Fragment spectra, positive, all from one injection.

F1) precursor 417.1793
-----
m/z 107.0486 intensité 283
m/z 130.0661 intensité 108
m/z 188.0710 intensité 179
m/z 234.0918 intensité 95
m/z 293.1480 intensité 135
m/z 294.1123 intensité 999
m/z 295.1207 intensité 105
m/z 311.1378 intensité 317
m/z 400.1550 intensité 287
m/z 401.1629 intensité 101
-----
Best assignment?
Likely formula C25H24N2O4 ([M+H]+, ion C25H25N2O4+). Eluted at 2.8 min.

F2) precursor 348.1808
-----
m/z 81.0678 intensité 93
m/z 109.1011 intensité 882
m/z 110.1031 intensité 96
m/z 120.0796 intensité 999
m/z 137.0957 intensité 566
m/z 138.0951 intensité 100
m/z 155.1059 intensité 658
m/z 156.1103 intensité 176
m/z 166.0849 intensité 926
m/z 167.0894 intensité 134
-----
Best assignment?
Likely formula C19H25NO5 ([M+H]+, ion C19H26NO5+). Class: Carboxylic acids and derivatives. Eluted at 3.0 min.
Ranked candidates for C19H25NO5 [M+H]+: CC(C(=O)O)C1CCC(C(=O)NC(Cc2ccccc2)C(=O)O)CC1 0.34 | something else 0.66

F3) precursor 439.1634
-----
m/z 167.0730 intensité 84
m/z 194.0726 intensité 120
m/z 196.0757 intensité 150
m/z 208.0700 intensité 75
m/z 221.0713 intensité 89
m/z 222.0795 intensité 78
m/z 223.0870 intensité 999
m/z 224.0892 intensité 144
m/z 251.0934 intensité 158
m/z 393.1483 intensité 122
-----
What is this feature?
Likely formula C22H23ClN6O2 ([M+H]+, ion C22H24ClN6O2+). Eluted at 3.0 min.

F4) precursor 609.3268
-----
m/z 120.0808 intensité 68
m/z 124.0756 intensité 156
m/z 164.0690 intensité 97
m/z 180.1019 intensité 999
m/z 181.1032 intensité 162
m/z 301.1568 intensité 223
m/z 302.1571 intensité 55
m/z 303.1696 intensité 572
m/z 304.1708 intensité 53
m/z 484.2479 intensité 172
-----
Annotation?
Likely formula C33H44N4O7 ([M+H]+, ion C33H45N4O7+). Class: Tetrapyrroles and derivatives. Eluted at 3.0 min.
Ranked candidates for C33H44N4O7 [M+H]+: CCC1=C(C)C(Cc2[nH]c(Cc3[nH]c(CC4NC(=O)C(C)=C4CCO)c(C)c3CCC(=O)O)c(CCC(=O)O)c2C)NC1=O 0.30 | CC=C1C(=O)NC(Cc2[nH]c(Cc3[nH]c(=CC4NC(=O)C(C)C4CC)c(=CO)c3CCC(=O)O)c(CCC(=O)O)c2C)C1C 0.05 | something else 0.65

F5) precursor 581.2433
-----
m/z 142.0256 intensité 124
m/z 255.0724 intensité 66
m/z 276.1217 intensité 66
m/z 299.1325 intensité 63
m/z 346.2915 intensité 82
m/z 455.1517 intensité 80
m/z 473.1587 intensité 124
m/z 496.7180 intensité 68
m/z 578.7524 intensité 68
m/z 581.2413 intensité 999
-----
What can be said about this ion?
Likely formula C33H35FN2O5 ([M+Na]+, ion C33H35FN2NaO5+). Class: Pyrroles. Another ion of the same compound would help confirm this. Eluted at 4.1 min.

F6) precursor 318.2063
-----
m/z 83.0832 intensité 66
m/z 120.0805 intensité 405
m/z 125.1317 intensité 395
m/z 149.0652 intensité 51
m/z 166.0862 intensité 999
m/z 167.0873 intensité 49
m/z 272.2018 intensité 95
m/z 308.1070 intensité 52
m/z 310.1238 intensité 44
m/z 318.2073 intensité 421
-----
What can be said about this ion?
The ion is C19H28NO3+. Class: Carboxylic acids and derivatives. Eluted at 4.1 min.

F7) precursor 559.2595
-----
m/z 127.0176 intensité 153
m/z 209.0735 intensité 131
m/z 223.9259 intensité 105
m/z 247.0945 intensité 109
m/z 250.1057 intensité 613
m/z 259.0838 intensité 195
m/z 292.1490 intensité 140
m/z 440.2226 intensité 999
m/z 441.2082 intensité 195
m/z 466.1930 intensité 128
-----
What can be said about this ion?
Likely formula C33H35FN2O5 ([M+H]+, ion C33H36FN2O5+). Class: Pyrroles. Eluted at 4.1 min.
Ranked candidates for C33H35FN2O5 [M+H]+: CC(C)c1c(C(=O)Nc2ccccc2)c(-c2ccc(F)cc2)c(-c2ccccc2)n1CCC(O)CC(O)CC(=O)O 0.12 | CC(C)c1c(C(=O)Nc2ccccc2)c(-c2ccccc2)c(-c2ccccc2F)n1CCC(O)CC(O)CC(=O)O 0.04 | something else 0.84

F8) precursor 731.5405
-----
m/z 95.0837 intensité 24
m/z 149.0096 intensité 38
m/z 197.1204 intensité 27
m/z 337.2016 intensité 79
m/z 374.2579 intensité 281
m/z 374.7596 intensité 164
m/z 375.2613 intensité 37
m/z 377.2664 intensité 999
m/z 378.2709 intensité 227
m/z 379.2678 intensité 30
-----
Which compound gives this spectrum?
The ion is C42H76NaO8+. Eluted at 6.0 min.

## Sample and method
Sample origin: Homo sapiens
MS platform: maXis
Method: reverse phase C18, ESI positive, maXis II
Material: feces
Clinical group: liver cirrhosis
Extract: methanol-water (1:1)
Title: twin study
